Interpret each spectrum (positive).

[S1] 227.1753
86.0965 100 C5H12N+
90.9766 21
114.0913 12 C6H12NO+
154.1589 27 C10H20N+ loss of C2H3NO2
182.1538 21 C11H20NO+ loss of CH3NO
199.1803 15 C11H23N2O+ loss of CO
227.1752 37 C12H23N2O2+ (precursor)
Which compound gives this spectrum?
The ion is C12H23N2O2+. Class: Carboxylic acids and derivatives. tR 3.5 min.

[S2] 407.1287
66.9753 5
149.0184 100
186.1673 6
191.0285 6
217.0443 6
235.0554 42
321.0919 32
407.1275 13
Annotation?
Not annotated. tR 3.8 min.

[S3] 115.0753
59.0496 14 C3H7O+ loss of C3H4O
69.0701 100 C5H9+ loss of CH2O2
97.0647 5 C6H9O+ loss of H2O
115.0753 21 C6H11O2+ (precursor)
Which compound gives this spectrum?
C6H11O2+; most likely C6H10O2 as [M+H]+. No structure assigned. tR 3.8 min.

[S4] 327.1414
139.1352 4
192.7914 5
209.0775 11 C9H14NaO4+
213.0732 11 C8H14NaO5+
223.0939 14 C10H16NaO4+
225.8139 5
227.0888 21 C9H16NaO5+
241.1044 15 C10H18NaO5+ loss of C4H6O2
270.9453 4
327.1409 100 C14H24NaO7+ (precursor)
Best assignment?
C14H24NaO7+; most likely C14H24O7 as [M+Na]+. No structure assigned. tR 3.8 min.

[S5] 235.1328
55.0183 5 C3H3O+
67.0545 10 C5H7+
79.0544 8 C6H7+
81.0700 10 C6H9+
91.0542 5 C7H7+
93.0697 8 C7H9+
95.0491 6 C6H7O+
95.0855 7 C7H11+
97.0282 4 C5H5O2+
105.0699 7 C8H9+
107.0856 16 C8H11+
111.0440 5 C6H7O2+
119.0857 11 C9H11+
121.0646 9 C8H9O+
123.0439 100 C7H7O2+
129.0694 4 C10H9+
133.0643 5 C9H9O+
133.1012 5 C10H13+
137.0594 10 C8H9O2+ loss of C6H10O
143.0854 6 C11H11+ loss of C3H8O3
147.0804 7 C10H11O+ loss of C4H8O2
161.0962 7 C11H13O+ loss of C3H6O2
161.1323 15 C12H17+ loss of C2H2O3
171.1170 12 C13H15+ loss of CH2O2 + H2O
189.1278 10 C13H17O+ loss of CH2O2
199.1115 7 C14H15O+ loss of 2 H2O
217.1228 6 C14H17O2+ loss of H2O
235.1326 6 C14H19O3+ (precursor)
What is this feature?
The ion is C14H19O3+. tR 4.1 min.

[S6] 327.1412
114.0957 3
140.0387 4
209.0782 24 C9H14NaO4+
223.0938 11 C10H16NaO4+
227.0884 18 C9H16NaO5+
327.1413 100 C14H24NaO7+ (precursor)
Best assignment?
C14H24NaO7+; most likely C14H24O7 as [M+Na]+. No structure assigned. tR 4.2 min.

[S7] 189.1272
59.9582 4
63.9525 4
69.0337 5 C4H5O+
105.0703 5 C8H9+ loss of C5H8O
119.0855 9 C9H11+ loss of C4H6O
133.1012 5 C10H13+ loss of C3H4O
142.9900 5
145.1013 12 C11H13+ loss of C2H4O
147.0793 6
147.1162 14 C11H15+ loss of C2H2O
156.0936 22 C12H12+•
159.1166 10 C12H15+ loss of CH2O
171.1165 48 C13H15+ loss of H2O
174.1037 7 C12H14O+•
189.1272 100 C13H17O+ (precursor)
Annotation?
The ion is C13H17O+. tR 4.2 min.

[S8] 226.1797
55.0547 13 C4H7+
57.0703 11 C4H9+
67.0545 12 C5H7+
69.0702 12 C5H9+
70.0654 26 C4H8N+
81.0659 6
81.0697 30 C6H9+
83.0855 26 C6H11+
93.0699 14 C7H9+
95.0856 27 C7H11+
97.1011 19 C7H13+
100.0753 7 C5H10NO+
107.0856 14 C8H11+
121.1006 13 C9H13+
122.8431 6
123.1165 8 C9H15+
124.1114 8 C8H14N+
131.0863 7 C10H11+ loss of C3H13NO2
131.8316 6
138.1276 6 C9H16N+ loss of C4H8O2
163.1483 35 C12H19+ loss of CH5NO2
180.1745 81 C12H22N+ loss of CH2O2
181.1587 12 C12H21O+ loss of CH3NO
191.1439 7 C13H19O+ loss of H2O + NH3
198.1848 10 C12H24NO+ loss of CO
208.1691 16 C13H22NO+ loss of H2O
226.1801 100 C13H24NO2+ (precursor)
What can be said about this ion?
The ion is C13H24NO2+. tR 4.4 min.

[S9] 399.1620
57.9375 2
64.9777 4
195.0624 5 C8H12NaO4+
209.0783 30 C9H14NaO4+
213.0727 27 C8H14NaO5+
295.1149 38 C13H20NaO6+
299.1106 17 C12H20NaO7+
399.1625 100 C17H28NaO9+ (precursor)
Annotation?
C17H28NaO9+; most likely C17H28O9 as [M+Na]+. No structure assigned. tR 4.4 min.
Possible structures for C17H28O9 [M+Na]+ (probability): COC(=O)CC(C)OC(=O)CC(C)OC(=O)CC(C)OC(=O)CC(C)O (in silico): 0.20; not listed: 0.80

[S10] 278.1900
58.0655 3 C3H8N+ dimethyliminium
84.0808 10 C5H10N+
91.0542 33 C7H7+ benzyl/tropylium
105.0698 30 C8H9+
117.0698 26 C9H9+
129.0695 3 C10H9+
155.0854 8 C12H11+
178.0776 3
179.0854 3 C14H11+ loss of C6H13N
191.0854 17 C15H11+ loss of C5H13N
204.0934 2
205.1014 8 C16H13+ (*C=C1c2ccccc2CCc2ccccc21)
218.1091 7 C17H14+•
233.1324 42 C18H17+ loss of C2H7N
278.1901 100 C20H24N+ (precursor)
Which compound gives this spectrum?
[M+H]+ of Amitriptyline (C20H23N); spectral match. CN(C)CCC=C1c2ccccc2CCc2ccccc21. tR 4.4 min.

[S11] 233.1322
55.0548 4 C4H7+
69.0702 5 C5H9+
91.0541 55 C7H7+
101.0594 6
105.0700 23 C8H9+
115.0750 6
117.0697 22 C9H9+
121.1011 3
131.0864 3 C10H11+
133.1017 3 C10H13+
135.1165 3
155.0855 10 C12H11+ loss of C6H6
163.1116 10
163.8615 3
191.0857 16 C15H11+ loss of C3H6
203.0859 3 C16H11+ loss of C2H6
204.0936 5
205.1007 12 C16H13+ loss of C2H4
215.1797 8
218.1092 16 C17H14+•
233.1322 100 C18H17+ (precursor)
Identity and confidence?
The ion is C18H17+. tR 4.4 min.

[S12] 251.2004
55.0546 6 C4H7+
67.0545 39 C5H7+
69.0702 9 C5H9+
71.0858 100 C5H11+
79.0544 8 C6H7+
81.0699 50 C6H9+
83.0856 10 C6H11+
93.0699 16 C7H9+
95.0855 52 C7H11+
99.0804 84 C6H11O+
107.0855 11 C8H11+
109.1011 53 C8H13+
119.0857 8 C9H11+
121.1009 21 C9H13+
123.1165 24 C9H15+
133.1015 8 C10H13+
135.1165 27 C10H15+
137.0961 11 C9H13O+
139.1115 7 C9H15O+
145.1004 5
147.1168 9 C11H15+
149.1320 5 C11H17+
153.1272 9 C10H17O+ loss of C6H10O
163.1122 10 C11H15O+ loss of C5H12O
205.1956 7 C15H25+ loss of CH2O2
215.1796 6 C16H23+ loss of 2 H2O
233.1892 10 C16H25O+ loss of H2O
251.2002 75 C16H27O2+ (precursor)
Which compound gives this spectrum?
The ion is C16H27O2+. tR 4.5 min.

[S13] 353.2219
86.0599 4 C4H8NO+
98.0600 35 C5H8NO+
109.8417 4
112.0753 9 C6H10NO+
124.0757 10 C7H10NO+
126.0910 18 C7H12NO+
131.0853 30 C10H11+
138.0912 32 C8H12NO+
183.1169 22 C14H15+
250.2530 5
268.1687 32 C18H22NO+ loss of C4H7NO
270.1848 7 C18H24NO+ loss of C4H5NO
328.9212 5
340.7261 5
353.2233 100 C22H29N2O2+ (precursor)
Best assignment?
The ion is C22H29N2O2+. tR 4.5 min.

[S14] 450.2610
67.0545 9 C5H7+
69.0701 9 C5H9+
73.8916 6
79.0540 5 C6H7+
81.0699 10 C6H9+
83.0853 7 C6H11+
84.0706 5
95.0853 18 C7H11+
107.0853 5 C8H11+
109.1014 8 C8H13+
112.0786 6
119.0858 6 C9H11+
121.1014 6 C9H13+
244.0625 6
309.2418 100 C19H33O3+
320.2779 6
Identity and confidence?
lysophosphatidylethanolamine; LPE 16:2; C21H40NO7P; [M+H]+. tR 4.5 min.

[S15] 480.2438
69.0338 100 C4H5O+
83.0492 22 C5H7O+
87.0441 21 C4H7O2+
101.0596 12 C5H9O2+
155.0702 21 C8H11O3+
169.0859 11 C9H13O3+
173.0802 9 C8H13O4+
187.0957 4 C9H15O4+
273.1342 6
What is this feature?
C21H38NO11+; most likely C21H34O11 as [M+NH4]+. No structure assigned. Class: Carboxylic acids and derivatives. tR 4.5 min.

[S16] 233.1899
55.0547 9 C4H7+
69.0699 5 C5H9+
81.0699 12 C6H9+
83.0492 15 C5H7O+
83.0858 9 C6H11+
91.0540 8 C7H7+
93.0696 6 C7H9+
95.0855 15 C7H11+
107.0851 5 C8H11+
109.1007 12 C8H13+
119.0855 6 C9H11+
121.1012 15 C9H13+
133.0652 22 C9H9O+
133.1012 10 C10H13+
135.1171 10 C10H15+ loss of C6H10O
145.1012 8 C11H13+ loss of C5H12O
147.1163 6 C11H15+ loss of C5H10O
149.0595 20
149.1317 8 C11H17+ loss of C5H8O
159.1175 5 C12H15+ loss of C4H10O
161.1329 7 C12H17+ loss of C4H8O
163.1118 32 C11H15O+ loss of C5H10
175.1483 6 C13H19+ loss of C3H6O
205.1217 15
205.1968 6
215.1788 15 C16H23+ loss of H2O
233.1898 100 C16H25O+ (precursor)
Best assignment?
The ion is C16H25O+. tR 4.6 min.

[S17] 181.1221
55.0547 18 C4H7+
57.0703 9 C4H9+
67.0545 6 C5H7+
81.0700 7 C6H9+
83.0493 12 C5H7O+ loss of C6H10O
85.0649 6 C5H9O+ loss of C6H8O
93.0697 17 C7H9+ loss of C4H8O2
95.0854 15 C7H11+ loss of C4H6O2
97.0648 4 C6H9O+ loss of C5H8O
107.0854 33 C8H11+ loss of C3H6O2
109.0646 5 C7H9O+ loss of C4H8O
109.1010 4 C8H13+ loss of C3H4O2
111.0440 100 C6H7O2+ loss of C5H10
111.0803 6 C7H11O+ loss of C4H6O
121.1012 5 C9H13+ loss of C2H4O2
125.0595 19 C7H9O2+ loss of C4H8
135.0801 22 C9H11O+ loss of C2H6O
135.1166 23 C10H15+ loss of CH2O2
145.1008 25 C11H13+ loss of 2 H2O
153.1272 5 C10H17O+ loss of CO
163.1117 23 C11H15O+ loss of H2O
181.1220 15 C11H17O2+ (precursor)
Which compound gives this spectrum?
C11H17O2+; most likely C11H16O2 as [M+H]+. No structure assigned. tR 4.6 min.

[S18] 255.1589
57.0703 10 C4H9+
95.0854 6 C7H11+
109.1011 18 C8H13+
125.0958 5 C8H13O+
135.0799 4 C9H11O+
137.0959 6 C9H13O+
139.0751 12 C8H11O2+
149.1324 12 C11H17+
151.1479 14 C11H19+
167.1431 8 C11H19O+ loss of C3H4O3
191.1426 5 C13H19O+ loss of CH2O2 + H2O
193.1582 4 C13H21O+ loss of CH2O3
195.1377 100 C12H19O2+ loss of C2H4O2
255.1580 7 C14H23O4+ (precursor)
Best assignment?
The ion is C14H23O4+. tR 4.8 min.

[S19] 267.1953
55.0546 12 C4H7+
57.0703 43 C4H9+
67.0545 17 C5H7+
69.0702 6 C5H9+
79.0544 10 C6H7+
81.0700 19 C6H9+
83.0855 8 C6H11+
85.0648 34
93.0699 16 C7H9+
95.0491 8 C6H7O+
95.0856 28 C7H11+
97.1008 5 C7H13+
107.0856 10 C8H11+
109.1012 9 C8H13+
119.0850 5 C9H11+
121.1012 7 C9H13+
123.0801 34 C8H11O+
125.0957 6 C8H13O+
133.1009 7 C10H13+
135.1169 9 C10H15+
137.0960 66 C9H13O+
147.1169 10 C11H15+
151.1122 5 C10H15O+
165.1272 7
231.1745 6 C16H23O+ loss of 2 H2O
249.1848 72 C16H25O2+ loss of H2O
249.2079 7
267.1956 100 C16H27O3+ (precursor)
Best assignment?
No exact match. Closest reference: FA 18:2;O3 ([M+H-2H2O]+ 293.2111), shifted by -26.0157 (-C2H2). Ion formula C16H27O3+. The link is tentative. tR 4.8 min.

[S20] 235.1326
67.0546 8 C5H7+
79.0543 10 C6H7+
81.0699 11 C6H9+
93.0698 10 C7H9+
95.0490 7 C6H7O+
95.0856 6 C7H11+
105.0694 5 C8H9+
107.0855 10 C8H11+
109.1016 6 C8H13+
111.0441 5 C6H7O2+
119.0857 7 C9H11+
121.0650 7 C8H9O+
123.0439 100 C7H7O2+
133.1007 5 C10H13+
137.0592 7 C8H9O2+ loss of C6H10O
147.0804 9 C10H11O+ loss of C4H8O2
147.1162 6 C11H15+ loss of C3H4O3
161.1323 14 C12H17+ loss of C2H2O3
171.1173 10 C13H15+ loss of CH2O2 + H2O
189.1279 6 C13H17O+ loss of CH2O2
199.1131 5
217.1228 6 C14H17O2+ loss of H2O
235.1329 8 C14H19O3+ (precursor)
Annotation?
The ion is C14H19O3+. tR 4.9 min.

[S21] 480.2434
65.9404 4
69.0338 100 C4H5O+
87.0443 19 C4H7O2+
101.0597 6 C5H9O2+
119.0701 10 C5H11O3+
155.0700 29 C8H11O3+
173.0800 5 C8H13O4+
205.1066 7 C9H17O5+
259.1168 6 C12H19O6+
Which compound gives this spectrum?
C21H38NO11+; most likely C21H34O11 as [M+NH4]+. No structure assigned. tR 4.9 min.
Possible structures for C21H34O11 [M+NH4]+ (probability): COC(=O)CC(C)OC(=O)CC(C)OC(=O)CC(C)OC(=O)CC(C)OC(=O)CC(C)O (in silico): 0.20; not listed: 0.80

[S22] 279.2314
55.0546 11 C4H7+
57.0701 9 C4H9+
64.9775 11
67.0546 54 C5H7+
69.0338 9 C4H5O+
69.0702 18 C5H9+
71.0857 37 C5H11+
79.0542 16 C6H7+
80.9479 42
81.0699 100 C6H9+
83.0855 9 C6H11+
93.0699 15 C7H9+
95.0854 76 C7H11+
99.0804 30 C6H11O+
107.0854 14 C8H11+
109.1013 50 C8H13+
119.0855 12 C9H11+
121.1010 16 C9H13+
123.1164 22 C9H15+
133.1017 10 C10H13+
135.1165 11 C10H15+
137.1327 11 C10H17+
145.1014 9 C11H13+
147.1168 22 C11H15+
149.0231 20
165.1271 10 C11H17O+
261.2212 19 C18H29O+ loss of H2O
279.2316 93 C18H31O2+ (precursor)
Identity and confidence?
The ion is C18H31O2+. tR 5.1 min.

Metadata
Source given for the study: environmental samples
MS platform: Q Exactive
Method: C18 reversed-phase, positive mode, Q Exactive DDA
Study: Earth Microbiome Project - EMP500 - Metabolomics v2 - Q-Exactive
